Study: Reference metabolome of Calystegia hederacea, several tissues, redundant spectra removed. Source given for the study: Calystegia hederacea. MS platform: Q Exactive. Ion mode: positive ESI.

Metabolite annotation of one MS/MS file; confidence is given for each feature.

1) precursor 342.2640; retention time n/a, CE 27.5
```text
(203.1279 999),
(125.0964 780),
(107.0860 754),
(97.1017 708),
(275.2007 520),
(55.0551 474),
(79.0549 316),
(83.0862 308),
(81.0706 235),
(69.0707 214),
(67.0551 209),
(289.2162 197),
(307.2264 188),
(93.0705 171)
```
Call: Likely formula C19H32O4 ([M+NH4]+, ion C19H36NO4+). (p = 0.96).
Annotated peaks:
  m/z 55.0551 C4H7+
  m/z 67.0551 C5H7+
  m/z 69.0707 C5H9+
  m/z 79.0549 C6H7+
  m/z 81.0706 C6H9+
  m/z 83.0862 C6H11+
  m/z 93.0705 C7H9+
  m/z 97.1017 C7H13+
  m/z 107.0860 C8H11+
  m/z 125.0964 C8H13O+
  m/z 203.1279 C10H19O4+ (loss of C9H17N)
  m/z 275.2007 C18H27O2+ (loss of CH9NO2)
  m/z 289.2162 C19H29O2+ (loss of 2 H2O + NH3)

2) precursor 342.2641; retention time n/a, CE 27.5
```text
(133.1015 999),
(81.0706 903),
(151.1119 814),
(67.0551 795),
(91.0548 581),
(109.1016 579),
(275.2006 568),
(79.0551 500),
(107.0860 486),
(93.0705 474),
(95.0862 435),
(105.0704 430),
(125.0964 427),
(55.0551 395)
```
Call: Likely formula C19H32O4 ([M+NH4]+, ion C19H36NO4+). (p = 0.99).
Annotated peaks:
  m/z 55.0551 C4H7+
  m/z 67.0551 C5H7+
  m/z 79.0551 C6H7+
  m/z 81.0706 C6H9+
  m/z 91.0548 C7H7+
  m/z 93.0705 C7H9+
  m/z 95.0862 C7H11+
  m/z 105.0704 C8H9+
  m/z 107.0860 C8H11+
  m/z 109.1016 C8H13+
  m/z 125.0964 C8H13O+
  m/z 133.1015 C10H13+
  m/z 151.1119 C10H15O+ (loss of C9H21NO3)
  m/z 275.2006 C18H27O2+ (loss of CH9NO2)

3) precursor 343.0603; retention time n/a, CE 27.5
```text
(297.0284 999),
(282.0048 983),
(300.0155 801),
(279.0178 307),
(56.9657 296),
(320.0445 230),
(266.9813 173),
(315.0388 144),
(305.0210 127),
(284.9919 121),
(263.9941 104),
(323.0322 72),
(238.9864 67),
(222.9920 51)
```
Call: Not annotated.

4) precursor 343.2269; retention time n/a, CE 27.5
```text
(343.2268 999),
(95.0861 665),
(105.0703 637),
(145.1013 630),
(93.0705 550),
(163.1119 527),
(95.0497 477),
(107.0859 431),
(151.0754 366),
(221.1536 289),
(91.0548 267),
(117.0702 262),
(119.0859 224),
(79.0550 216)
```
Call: Composition C22H31O3+; not identified further. (p = 1.00).
Annotated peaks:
  m/z 79.0550 C6H7+
  m/z 91.0548 C7H7+
  m/z 93.0705 C7H9+
  m/z 95.0497 C6H7O+
  m/z 95.0861 C7H11+
  m/z 105.0703 C8H9+
  m/z 107.0859 C8H11+
  m/z 117.0702 C9H9+
  m/z 119.0859 C9H11+
  m/z 145.1013 C11H13+ (loss of C11H18O3)
  m/z 151.0754 C9H11O2+ (loss of C13H20O)
  m/z 163.1119 C11H15O+ (loss of C11H16O2)
  m/z 221.1536 C14H21O2+ (loss of C8H10O)
  m/z 343.2268 C22H31O3+ precursor

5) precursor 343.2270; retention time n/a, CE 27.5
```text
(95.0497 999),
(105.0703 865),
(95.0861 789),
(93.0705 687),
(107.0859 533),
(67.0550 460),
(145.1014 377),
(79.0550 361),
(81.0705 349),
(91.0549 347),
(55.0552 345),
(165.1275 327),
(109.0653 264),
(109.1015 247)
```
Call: Composition C22H31O3+; not identified further. (p = 1.00).
Annotated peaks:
  m/z 55.0552 C4H7+
  m/z 67.0550 C5H7+
  m/z 79.0550 C6H7+
  m/z 81.0705 C6H9+
  m/z 91.0549 C7H7+
  m/z 93.0705 C7H9+
  m/z 95.0497 C6H7O+
  m/z 95.0861 C7H11+
  m/z 105.0703 C8H9+
  m/z 107.0859 C8H11+
  m/z 109.0653 C7H9O+
  m/z 109.1015 C8H13+
  m/z 145.1014 C11H13+ (loss of C11H18O3)
  m/z 165.1275 C11H17O+ (loss of C11H14O2)

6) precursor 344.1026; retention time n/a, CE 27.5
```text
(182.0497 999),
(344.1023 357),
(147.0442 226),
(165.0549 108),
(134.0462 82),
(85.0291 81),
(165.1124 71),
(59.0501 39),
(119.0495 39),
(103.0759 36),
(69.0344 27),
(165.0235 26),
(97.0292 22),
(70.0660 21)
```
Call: Likely formula C12H17N5O5S ([M+H]+, ion C12H18N5O5S+). Class: Purine nucleosides. (p = 0.93).
Candidates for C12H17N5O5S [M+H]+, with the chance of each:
  CSc1nc(N)c2ncn(C3OC(CO)C(O)C(O)C3O)c2n1 (in silico) (9%)
  CSc1nc(N)c2ncn(C3OC(C(O)CO)C(O)C3O)c2n1 (in silico) (7%)
  CSc1nc(N)nc2c1ncn2C1OC(CO)C(O)C(O)C1O (in silico) (4%)
  other (80%)
Annotated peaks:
  m/z 85.0291 C4H5O2+
  m/z 134.0462 C5H4N5+
  m/z 147.0442 C9H7O2+ (loss of C3H11N5O3S)
  m/z 165.0549 C9H9O3+ (loss of C3H9N5O2S)
  m/z 182.0497 C6H8N5S+ (loss of C6H10O5)
  m/z 344.1023 C12H18N5O5S+ precursor

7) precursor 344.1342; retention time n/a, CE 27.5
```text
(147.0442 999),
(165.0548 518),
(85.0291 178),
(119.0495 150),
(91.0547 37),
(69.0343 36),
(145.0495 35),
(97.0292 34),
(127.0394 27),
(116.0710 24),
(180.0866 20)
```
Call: Likely formula C15H18O8 ([M+NH4]+, ion C15H22NO8+). (p = 0.99).
Candidates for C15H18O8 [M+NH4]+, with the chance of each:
  O=C(O)C=Cc1ccc(OC2OC(CO)C(O)C(O)C2O)cc1 (30%)
  Coumaroyl Hexoside, O=C(C=Cc1ccc(O)cc1)OC1OC(CO)C(O)C(O)C1O (8%)
  O=C(O)C=Cc1ccccc1OC1OC(CO)C(O)C(O)C1O (5%)
  other (57%)
Annotated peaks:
  m/z 85.0291 C4H5O2+
  m/z 119.0495 C8H7O+
  m/z 147.0442 C9H7O2+ (loss of C6H15NO6)
  m/z 165.0548 C9H9O3+ (loss of C6H13NO5)

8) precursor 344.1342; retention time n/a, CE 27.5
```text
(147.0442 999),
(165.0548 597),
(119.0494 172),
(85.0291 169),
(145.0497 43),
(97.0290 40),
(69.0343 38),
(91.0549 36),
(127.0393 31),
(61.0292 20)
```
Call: Likely formula C15H18O8 ([M+NH4]+, ion C15H22NO8+). Class: Organooxygen compounds. (p = 1.00).
Candidates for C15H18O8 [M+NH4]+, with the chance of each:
  O=C(O)C=Cc1ccc(OC2OC(CO)C(O)C(O)C2O)cc1 (30%)
  Coumaroyl Hexoside, O=C(C=Cc1ccc(O)cc1)OC1OC(CO)C(O)C(O)C1O (8%)
  O=C(O)C=Cc1ccccc1OC1OC(CO)C(O)C(O)C1O (5%)
  other (57%)
Annotated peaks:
  m/z 85.0291 C4H5O2+
  m/z 97.0290 C5H5O2+
  m/z 119.0494 C8H7O+
  m/z 145.0497 C6H9O4+ (loss of C9H13NO4)
  m/z 147.0442 C9H7O2+ (loss of C6H15NO6)
  m/z 165.0548 C9H9O3+ (loss of C6H13NO5)

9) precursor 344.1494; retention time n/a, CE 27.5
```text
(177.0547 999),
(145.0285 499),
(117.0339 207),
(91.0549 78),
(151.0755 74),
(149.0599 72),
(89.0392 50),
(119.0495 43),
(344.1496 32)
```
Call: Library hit: n-feruloyl-3-methoxytyramine; C19H21NO5; [M+H]+; COc1cc(C=CC(O)=NCCc2ccc(O)c(OC)c2)ccc1O.
Annotated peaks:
  m/z 117.0339 C8H5O+
  m/z 119.0495 C8H7O+
  m/z 145.0285 C9H5O2+ (loss of C10H17NO3)
  m/z 149.0599 C9H9O2+ (loss of C10H13NO3)
  m/z 151.0755 C9H11O2+ (loss of C10H11NO3)
  m/z 177.0547 C10H9O3+ (loss of C9H13NO2)
  m/z 344.1496 C19H22NO5+ precursor

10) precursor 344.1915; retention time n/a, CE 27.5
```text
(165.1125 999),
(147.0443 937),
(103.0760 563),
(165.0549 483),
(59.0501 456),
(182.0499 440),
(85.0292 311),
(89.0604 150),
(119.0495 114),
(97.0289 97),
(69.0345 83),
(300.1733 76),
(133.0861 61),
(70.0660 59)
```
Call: Likely formula C13H26O9 ([M+NH4]+, ion C13H30NO9+). (p = 0.98).
Candidates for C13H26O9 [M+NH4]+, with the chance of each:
  COCCOCCOCCOC1OC(CO)C(O)C(O)C1O (in silico) (21%)
  other (79%)
Annotated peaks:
  m/z 59.0501 C3H7O+
  m/z 69.0345 C4H5O+
  m/z 85.0292 C4H5O2+
  m/z 89.0604 C4H9O2+
  m/z 97.0289 C5H5O2+
  m/z 103.0760 C5H11O2+
  m/z 119.0495 C8H7O+
  m/z 133.0861 C6H13O3+
  m/z 147.0443 C9H7O2+ (loss of C4H23NO7)
  m/z 165.0549 C9H9O3+ (loss of C4H21NO6)
  m/z 165.1125 C7H17O4+ (loss of C6H13NO5)

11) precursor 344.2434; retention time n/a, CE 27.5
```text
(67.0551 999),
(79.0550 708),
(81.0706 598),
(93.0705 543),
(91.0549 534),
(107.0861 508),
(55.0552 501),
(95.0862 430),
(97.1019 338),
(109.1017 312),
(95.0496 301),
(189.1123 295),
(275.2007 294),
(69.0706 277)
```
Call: Likely formula C18H30O5 ([M+NH4]+, ion C18H34NO5+). (p = 0.96).
Annotated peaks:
  m/z 55.0552 C4H7+
  m/z 67.0551 C5H7+
  m/z 69.0706 C5H9+
  m/z 79.0550 C6H7+
  m/z 81.0706 C6H9+
  m/z 91.0549 C7H7+
  m/z 93.0705 C7H9+
  m/z 95.0496 C6H7O+
  m/z 95.0862 C7H11+
  m/z 97.1019 C7H13+
  m/z 107.0861 C8H11+
  m/z 109.1017 C8H13+
  m/z 189.1123 C9H17O4+ (loss of C9H17NO)

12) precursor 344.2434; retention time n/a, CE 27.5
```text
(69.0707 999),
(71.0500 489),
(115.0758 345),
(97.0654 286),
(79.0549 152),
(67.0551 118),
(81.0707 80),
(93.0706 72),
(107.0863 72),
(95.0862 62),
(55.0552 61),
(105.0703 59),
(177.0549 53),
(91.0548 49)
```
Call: Likely formula C18H30O5 ([M+NH4]+, ion C18H34NO5+). (p = 0.94).
Annotated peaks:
  m/z 55.0552 C4H7+
  m/z 67.0551 C5H7+
  m/z 69.0707 C5H9+
  m/z 71.0500 C4H7O+
  m/z 79.0549 C6H7+
  m/z 81.0707 C6H9+
  m/z 91.0548 C7H7+
  m/z 93.0706 C7H9+
  m/z 95.0862 C7H11+
  m/z 97.0654 C6H9O+
  m/z 105.0703 C8H9+
  m/z 107.0863 C8H11+
  m/z 115.0758 C6H11O2+
  m/z 177.0549 C10H9O3+ (loss of C8H25NO2)

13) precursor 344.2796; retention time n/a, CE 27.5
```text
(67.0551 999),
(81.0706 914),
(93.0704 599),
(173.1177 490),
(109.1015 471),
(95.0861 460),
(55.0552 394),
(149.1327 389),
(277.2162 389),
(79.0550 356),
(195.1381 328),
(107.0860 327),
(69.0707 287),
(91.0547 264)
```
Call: Likely formula C19H34O4 ([M+NH4]+, ion C19H38NO4+). (p = 0.98).
Annotated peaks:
  m/z 55.0552 C4H7+
  m/z 67.0551 C5H7+
  m/z 69.0707 C5H9+
  m/z 79.0550 C6H7+
  m/z 81.0706 C6H9+
  m/z 91.0547 C7H7+
  m/z 93.0704 C7H9+
  m/z 95.0861 C7H11+
  m/z 107.0860 C8H11+
  m/z 109.1015 C8H13+
  m/z 149.1327 C11H17+ (loss of C8H21NO4)
  m/z 173.1177 C9H17O3+ (loss of C10H21NO)
  m/z 277.2162 C18H29O2+ (loss of CH9NO2)

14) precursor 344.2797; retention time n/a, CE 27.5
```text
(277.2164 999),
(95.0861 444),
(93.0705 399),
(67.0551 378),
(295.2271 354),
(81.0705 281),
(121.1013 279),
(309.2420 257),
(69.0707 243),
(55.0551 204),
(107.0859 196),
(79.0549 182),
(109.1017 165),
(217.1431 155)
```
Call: Likely formula C19H34O4 ([M+NH4]+, ion C19H38NO4+). (p = 0.94).
Annotated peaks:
  m/z 55.0551 C4H7+
  m/z 67.0551 C5H7+
  m/z 69.0707 C5H9+
  m/z 79.0549 C6H7+
  m/z 81.0705 C6H9+
  m/z 93.0705 C7H9+
  m/z 95.0861 C7H11+
  m/z 107.0859 C8H11+
  m/z 109.1017 C8H13+
  m/z 121.1013 C9H13+
  m/z 217.1431 C11H21O4+ (loss of C8H17N)
  m/z 277.2164 C18H29O2+ (loss of CH9NO2)
  m/z 295.2271 C18H31O3+ (loss of CH7NO)

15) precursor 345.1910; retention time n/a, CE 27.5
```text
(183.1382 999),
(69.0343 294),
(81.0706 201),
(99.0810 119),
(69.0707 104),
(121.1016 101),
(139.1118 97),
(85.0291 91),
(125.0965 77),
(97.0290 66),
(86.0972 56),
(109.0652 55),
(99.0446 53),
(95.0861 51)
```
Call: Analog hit: Megastigm-5-en-4-one 9-glucoside | CC1=C(CCC(C)OC2OC(CO)C(O)C(O)C2O)C(C)(C)CCC1=O | [M+H]+ | delta -28.0313 | -C2H4. 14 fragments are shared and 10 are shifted. Ion C17H29O7+, neutral C17H28O7. The formula is firmer than the structure.
Annotated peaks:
  m/z 69.0343 C4H5O+
  m/z 69.0707 C5H9+
  m/z 81.0706 C6H9+
  m/z 85.0291 C4H5O2+
  m/z 95.0861 C7H11+
  m/z 97.0290 C5H5O2+
  m/z 109.0652 C7H9O+
  m/z 121.1016 C9H13+
  m/z 183.1382 C11H19O2+ (loss of C6H10O5)

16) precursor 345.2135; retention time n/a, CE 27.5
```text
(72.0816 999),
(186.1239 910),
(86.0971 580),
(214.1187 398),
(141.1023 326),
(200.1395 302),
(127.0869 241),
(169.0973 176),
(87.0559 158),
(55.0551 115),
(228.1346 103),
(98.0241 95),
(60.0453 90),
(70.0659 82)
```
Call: Likely formula C15H28N4O5 ([M+H]+, ion C15H29N4O5+). (p = 0.99).
Candidates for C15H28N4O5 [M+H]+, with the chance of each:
  Asn-Val-Ile, CCC(C)C(NC(=O)C(NC(=O)C(N)CC(N)=O)C(C)C)C(=O)O (11%)
  Asn-Val-Leu, CC(C)CC(NC(=O)C(NC(=O)C(N)CC(N)=O)C(C)C)C(=O)O (5%)
  other (84%)
Annotated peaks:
  m/z 55.0551 C4H7+
  m/z 60.0453 C2H6NO+
  m/z 70.0659 C4H8N+
  m/z 72.0816 C4H10N+
  m/z 86.0971 C5H12N+
  m/z 87.0559 C3H7N2O+
  m/z 98.0241 C4H4NO2+
  m/z 127.0869 C6H11N2O+
  m/z 141.1023 C7H13N2O+
  m/z 169.0973 C8H13N2O2+ (loss of C7H16N2O3)
  m/z 186.1239 C8H16N3O2+ (loss of C7H13NO3)
  m/z 200.1395 C9H18N3O2+ (loss of C6H11NO3)
  m/z 214.1187 C9H16N3O3+ (loss of C6H13NO2)
  m/z 228.1346 C10H18N3O3+ (loss of C5H11NO2)

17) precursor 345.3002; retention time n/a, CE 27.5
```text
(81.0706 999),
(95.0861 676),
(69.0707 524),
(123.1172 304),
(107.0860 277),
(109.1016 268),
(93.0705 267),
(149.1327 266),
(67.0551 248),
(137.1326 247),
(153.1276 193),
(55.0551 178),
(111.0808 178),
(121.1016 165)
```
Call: Composition C20H41O4+; not identified further. (p = 0.92).
Annotated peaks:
  m/z 55.0551 C4H7+
  m/z 67.0551 C5H7+
  m/z 69.0707 C5H9+
  m/z 81.0706 C6H9+
  m/z 93.0705 C7H9+
  m/z 95.0861 C7H11+
  m/z 107.0860 C8H11+
  m/z 109.1016 C8H13+
  m/z 111.0808 C7H11O+
  m/z 121.1016 C9H13+
  m/z 123.1172 C9H15+
  m/z 137.1326 C10H17+
  m/z 149.1327 C11H17+ (loss of C9H24O4)
  m/z 153.1276 C10H17O+ (loss of C10H24O3)

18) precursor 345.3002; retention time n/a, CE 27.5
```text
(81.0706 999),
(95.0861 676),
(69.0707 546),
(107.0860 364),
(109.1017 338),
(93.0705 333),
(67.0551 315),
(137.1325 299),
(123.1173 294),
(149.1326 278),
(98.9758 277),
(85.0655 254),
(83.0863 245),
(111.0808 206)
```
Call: Composition C20H41O4+; not identified further. (p = 0.92).
Annotated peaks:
  m/z 67.0551 C5H7+
  m/z 69.0707 C5H9+
  m/z 81.0706 C6H9+
  m/z 83.0863 C6H11+
  m/z 85.0655 C5H9O+
  m/z 93.0705 C7H9+
  m/z 95.0861 C7H11+
  m/z 107.0860 C8H11+
  m/z 109.1017 C8H13+
  m/z 111.0808 C7H11O+
  m/z 123.1173 C9H15+
  m/z 137.1325 C10H17+
  m/z 149.1326 C11H17+ (loss of C9H24O4)

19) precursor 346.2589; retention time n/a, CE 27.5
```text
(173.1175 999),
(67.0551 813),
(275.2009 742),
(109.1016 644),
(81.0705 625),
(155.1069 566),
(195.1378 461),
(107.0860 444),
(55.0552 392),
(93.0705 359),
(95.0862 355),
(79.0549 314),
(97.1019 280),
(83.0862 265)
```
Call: Likely formula C18H32O5 ([M+NH4]+, ion C18H36NO5+). (p = 0.96).
Annotated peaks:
  m/z 55.0552 C4H7+
  m/z 67.0551 C5H7+
  m/z 79.0549 C6H7+
  m/z 81.0705 C6H9+
  m/z 83.0862 C6H11+
  m/z 93.0705 C7H9+
  m/z 95.0862 C7H11+
  m/z 97.1019 C7H13+
  m/z 107.0860 C8H11+
  m/z 109.1016 C8H13+
  m/z 155.1069 C9H15O2+ (loss of C9H21NO3)
  m/z 173.1175 C9H17O3+ (loss of C9H19NO2)
  m/z 275.2009 C18H27O2+ (loss of H9NO3)

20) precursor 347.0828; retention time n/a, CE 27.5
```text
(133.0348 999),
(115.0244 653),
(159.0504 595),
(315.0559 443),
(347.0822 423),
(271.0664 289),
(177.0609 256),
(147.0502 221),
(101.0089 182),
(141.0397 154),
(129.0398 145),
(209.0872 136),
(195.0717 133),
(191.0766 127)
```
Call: Unassigned.

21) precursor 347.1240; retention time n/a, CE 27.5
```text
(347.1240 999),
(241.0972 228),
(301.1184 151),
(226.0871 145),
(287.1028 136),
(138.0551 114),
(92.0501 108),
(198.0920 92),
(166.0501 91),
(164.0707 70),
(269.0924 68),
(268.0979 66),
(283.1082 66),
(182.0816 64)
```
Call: Likely formula C17H18N2O6 ([M+H]+, ion C17H19N2O6+). (p = 0.80).
Annotated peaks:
  m/z 92.0501 C6H6N+
  m/z 138.0551 C7H8NO2+
  m/z 164.0707 C9H10NO2+ (loss of C8H9NO4)
  m/z 166.0501 C8H8NO3+ (loss of C9H11NO3)
  m/z 182.0816 C9H12NO3+ (loss of C8H7NO3)
  m/z 198.0920 C13H12NO+ (loss of C4H7NO5)
  m/z 226.0871 C14H12NO2+ (loss of C3H7NO4)
  m/z 241.0972 C14H13N2O2+ (loss of C3H6O4)
  m/z 268.0979 C16H14NO3+ (loss of CH5NO3)
  m/z 269.0924 C15H13N2O3+ (loss of C2H6O3)
  m/z 283.1082 C16H15N2O3+ (loss of CH2O2 + H2O)
  m/z 287.1028 C15H15N2O4+ (loss of C2H4O2)
  m/z 301.1184 C16H17N2O4+ (loss of CH2O2)
  m/z 347.1240 C17H19N2O6+ precursor

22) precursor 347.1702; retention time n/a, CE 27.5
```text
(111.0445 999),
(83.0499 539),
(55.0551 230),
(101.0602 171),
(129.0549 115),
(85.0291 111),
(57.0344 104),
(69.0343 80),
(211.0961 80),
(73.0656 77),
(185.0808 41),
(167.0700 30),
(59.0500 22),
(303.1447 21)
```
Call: Composition C16H27O8+; not identified further. (p = 0.99).
Annotated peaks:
  m/z 55.0551 C4H7+
  m/z 57.0344 C3H5O+
  m/z 69.0343 C4H5O+
  m/z 73.0656 C4H9O+
  m/z 83.0499 C5H7O+
  m/z 85.0291 C4H5O2+
  m/z 101.0602 C5H9O2+
  m/z 111.0445 C6H7O2+
  m/z 129.0549 C6H9O3+
  m/z 185.0808 C9H13O4+ (loss of C7H14O4)
  m/z 211.0961 C11H15O4+ (loss of C5H12O4)

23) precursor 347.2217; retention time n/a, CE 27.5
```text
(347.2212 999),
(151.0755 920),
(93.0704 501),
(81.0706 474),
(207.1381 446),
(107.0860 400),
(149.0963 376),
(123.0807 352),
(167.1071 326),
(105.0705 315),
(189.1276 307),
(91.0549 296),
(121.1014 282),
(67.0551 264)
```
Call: Composition C21H31O4+; not identified further. (p = 1.00).
Annotated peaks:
  m/z 67.0551 C5H7+
  m/z 81.0706 C6H9+
  m/z 91.0549 C7H7+
  m/z 93.0704 C7H9+
  m/z 105.0705 C8H9+
  m/z 107.0860 C8H11+
  m/z 121.1014 C9H13+
  m/z 123.0807 C8H11O+
  m/z 149.0963 C10H13O+ (loss of C11H18O3)
  m/z 151.0755 C9H11O2+ (loss of C12H20O2)
  m/z 167.1071 C10H15O2+ (loss of C11H16O2)
  m/z 189.1276 C13H17O+ (loss of C8H14O3)
  m/z 207.1381 C13H19O2+ (loss of C8H12O2)
  m/z 347.2212 C21H31O4+ precursor

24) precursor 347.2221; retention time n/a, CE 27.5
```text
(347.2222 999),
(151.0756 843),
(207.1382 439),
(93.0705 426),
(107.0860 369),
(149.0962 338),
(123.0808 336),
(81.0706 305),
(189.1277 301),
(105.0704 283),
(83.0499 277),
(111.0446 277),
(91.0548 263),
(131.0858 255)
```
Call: Composition C21H31O4+; not identified further. (p = 1.00).
Annotated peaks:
  m/z 81.0706 C6H9+
  m/z 83.0499 C5H7O+
  m/z 91.0548 C7H7+
  m/z 93.0705 C7H9+
  m/z 105.0704 C8H9+
  m/z 107.0860 C8H11+
  m/z 111.0446 C6H7O2+
  m/z 123.0808 C8H11O+
  m/z 131.0858 C10H11+
  m/z 149.0962 C10H13O+ (loss of C11H18O3)
  m/z 151.0756 C9H11O2+ (loss of C12H20O2)
  m/z 189.1277 C13H17O+ (loss of C8H14O3)
  m/z 207.1382 C13H19O2+ (loss of C8H12O2)
  m/z 347.2222 C21H31O4+ precursor

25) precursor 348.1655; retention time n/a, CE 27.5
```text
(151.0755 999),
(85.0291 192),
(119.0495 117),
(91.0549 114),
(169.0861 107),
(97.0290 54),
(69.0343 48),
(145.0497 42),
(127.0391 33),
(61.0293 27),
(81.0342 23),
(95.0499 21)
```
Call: C15H22O8, [M+NH4]+: Homovanillyl alcohol 4-O-glucoside or an isomer (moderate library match). COc1cc(CCO)ccc1OC1OC(CO)C(O)C(O)C1O.
Annotated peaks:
  m/z 81.0342 C5H5O+
  m/z 85.0291 C4H5O2+
  m/z 91.0549 C7H7+
  m/z 119.0495 C8H7O+
  m/z 145.0497 C6H9O4+
  m/z 151.0755 C9H11O2+ (loss of C6H15NO6)
  m/z 169.0861 C9H13O3+ (loss of C6H13NO5)

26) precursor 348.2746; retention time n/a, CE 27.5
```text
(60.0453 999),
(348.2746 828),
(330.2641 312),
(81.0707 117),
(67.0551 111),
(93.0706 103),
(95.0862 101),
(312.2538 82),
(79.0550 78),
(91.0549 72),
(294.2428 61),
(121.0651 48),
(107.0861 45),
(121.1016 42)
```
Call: Likely formula C18H37NO5 ([M+H]+, ion C18H38NO5+). (p = 0.99).
Annotated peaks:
  m/z 60.0453 C2H6NO+
  m/z 67.0551 C5H7+
  m/z 79.0550 C6H7+
  m/z 81.0707 C6H9+
  m/z 91.0549 C7H7+
  m/z 93.0706 C7H9+
  m/z 95.0862 C7H11+
  m/z 107.0861 C8H11+
  m/z 121.0651 C8H9O+
  m/z 121.1016 C9H13+
  m/z 294.2428 C18H32NO2+ (loss of 3 H2O)
  m/z 312.2538 C18H34NO3+ (loss of 2 H2O)
  m/z 330.2641 C18H36NO4+ (loss of H2O)
  m/z 348.2746 C18H38NO5+ precursor

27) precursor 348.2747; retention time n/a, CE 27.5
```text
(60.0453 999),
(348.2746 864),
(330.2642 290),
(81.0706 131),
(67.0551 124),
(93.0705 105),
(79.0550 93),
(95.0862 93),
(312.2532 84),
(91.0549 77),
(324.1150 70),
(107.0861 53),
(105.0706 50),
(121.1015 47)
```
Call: Likely formula C18H37NO5 ([M+H]+, ion C18H38NO5+). (p = 0.98).
Annotated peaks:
  m/z 60.0453 C2H6NO+
  m/z 67.0551 C5H7+
  m/z 79.0550 C6H7+
  m/z 81.0706 C6H9+
  m/z 91.0549 C7H7+
  m/z 93.0705 C7H9+
  m/z 95.0862 C7H11+
  m/z 105.0706 C8H9+
  m/z 107.0861 C8H11+
  m/z 121.1015 C9H13+
  m/z 312.2532 C18H34NO3+ (loss of 2 H2O)
  m/z 330.2642 C18H36NO4+ (loss of H2O)
  m/z 348.2746 C18H38NO5+ precursor

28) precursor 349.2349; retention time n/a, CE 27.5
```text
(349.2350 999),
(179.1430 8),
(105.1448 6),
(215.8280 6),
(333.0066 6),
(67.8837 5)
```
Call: Unassigned.

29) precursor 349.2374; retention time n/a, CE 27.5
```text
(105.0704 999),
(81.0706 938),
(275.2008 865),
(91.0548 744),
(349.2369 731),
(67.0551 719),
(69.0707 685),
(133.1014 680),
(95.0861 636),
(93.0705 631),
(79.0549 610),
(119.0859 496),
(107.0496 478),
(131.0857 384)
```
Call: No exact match. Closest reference: FA 18:2;O3 ([M+H-2H2O]+ 293.2111), shifted by +56.0262 (+C3H4O). (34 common, 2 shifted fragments) Ion formula C21H33O4+. The link is tentative.
Annotated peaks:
  m/z 67.0551 C5H7+
  m/z 69.0707 C5H9+
  m/z 79.0549 C6H7+
  m/z 81.0706 C6H9+
  m/z 91.0548 C7H7+
  m/z 93.0705 C7H9+
  m/z 95.0861 C7H11+
  m/z 105.0704 C8H9+
  m/z 107.0496 C7H7O+
  m/z 119.0859 C9H11+
  m/z 131.0857 C10H11+
  m/z 133.1014 C10H13+
  m/z 275.2008 C18H27O2+ (loss of C3H6O2)
  m/z 349.2369 C21H33O4+ precursor

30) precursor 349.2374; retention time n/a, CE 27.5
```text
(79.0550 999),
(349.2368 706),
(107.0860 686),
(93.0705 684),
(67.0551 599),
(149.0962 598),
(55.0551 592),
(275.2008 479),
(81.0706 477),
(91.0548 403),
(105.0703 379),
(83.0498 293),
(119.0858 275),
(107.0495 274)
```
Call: Composition C21H33O4+; not identified further. (p = 1.00).
Candidates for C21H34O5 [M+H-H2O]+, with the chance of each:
  CCC=CCC1C(=O)C=CC1CCCCCCCC(=O)OCC(O)CO (38%)
  other (62%)
Annotated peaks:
  m/z 55.0551 C4H7+
  m/z 67.0551 C5H7+
  m/z 79.0550 C6H7+
  m/z 81.0706 C6H9+
  m/z 83.0498 C5H7O+
  m/z 91.0548 C7H7+
  m/z 93.0705 C7H9+
  m/z 105.0703 C8H9+
  m/z 107.0495 C7H7O+
  m/z 107.0860 C8H11+
  m/z 119.0858 C9H11+
  m/z 149.0962 C10H13O+
  m/z 275.2008 C18H27O2+ (loss of C3H6O2)
  m/z 349.2368 C21H33O4+ precursor

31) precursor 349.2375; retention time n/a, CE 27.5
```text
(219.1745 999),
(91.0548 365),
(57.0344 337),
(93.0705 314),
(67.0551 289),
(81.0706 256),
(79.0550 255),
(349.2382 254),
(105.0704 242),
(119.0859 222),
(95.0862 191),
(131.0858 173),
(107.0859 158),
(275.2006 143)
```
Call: Composition C21H33O4+; not identified further. (p = 0.98).
Annotated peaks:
  m/z 57.0344 C3H5O+
  m/z 67.0551 C5H7+
  m/z 79.0550 C6H7+
  m/z 81.0706 C6H9+
  m/z 91.0548 C7H7+
  m/z 93.0705 C7H9+
  m/z 95.0862 C7H11+
  m/z 105.0704 C8H9+
  m/z 107.0859 C8H11+
  m/z 119.0859 C9H11+
  m/z 131.0858 C10H11+
  m/z 219.1745 C15H23O+ (loss of C6H10O3)
  m/z 275.2006 C18H27O2+ (loss of C3H6O2)
  m/z 349.2382 C21H33O4+ precursor

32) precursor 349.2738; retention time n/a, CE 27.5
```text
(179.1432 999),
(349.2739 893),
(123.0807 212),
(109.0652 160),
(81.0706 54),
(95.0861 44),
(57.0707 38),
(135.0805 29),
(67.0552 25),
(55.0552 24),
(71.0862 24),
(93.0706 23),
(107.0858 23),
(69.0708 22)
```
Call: Composition C22H37O3+; not identified further. (p = 1.00).
Annotated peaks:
  m/z 81.0706 C6H9+
  m/z 95.0861 C7H11+
  m/z 109.0652 C7H9O+
  m/z 123.0807 C8H11O+
  m/z 179.1432 C12H19O+ (loss of C10H18O2)
  m/z 349.2739 C22H37O3+ precursor

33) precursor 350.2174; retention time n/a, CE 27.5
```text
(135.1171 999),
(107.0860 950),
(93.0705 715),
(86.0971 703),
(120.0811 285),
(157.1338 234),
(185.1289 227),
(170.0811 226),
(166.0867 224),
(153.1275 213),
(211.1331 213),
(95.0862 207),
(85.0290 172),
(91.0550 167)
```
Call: Composition C16H32NO7+; not identified further. (p = 1.00).
Annotated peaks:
  m/z 85.0290 C4H5O2+
  m/z 91.0550 C7H7+
  m/z 93.0705 C7H9+
  m/z 95.0862 C7H11+
  m/z 107.0860 C8H11+
  m/z 135.1171 C10H15+
  m/z 153.1275 C10H17O+ (loss of C6H15NO6)
  m/z 166.0867 C9H12NO2+ (loss of C7H20O5)
  m/z 170.0811 C8H12NO3+ (loss of C8H20O4)
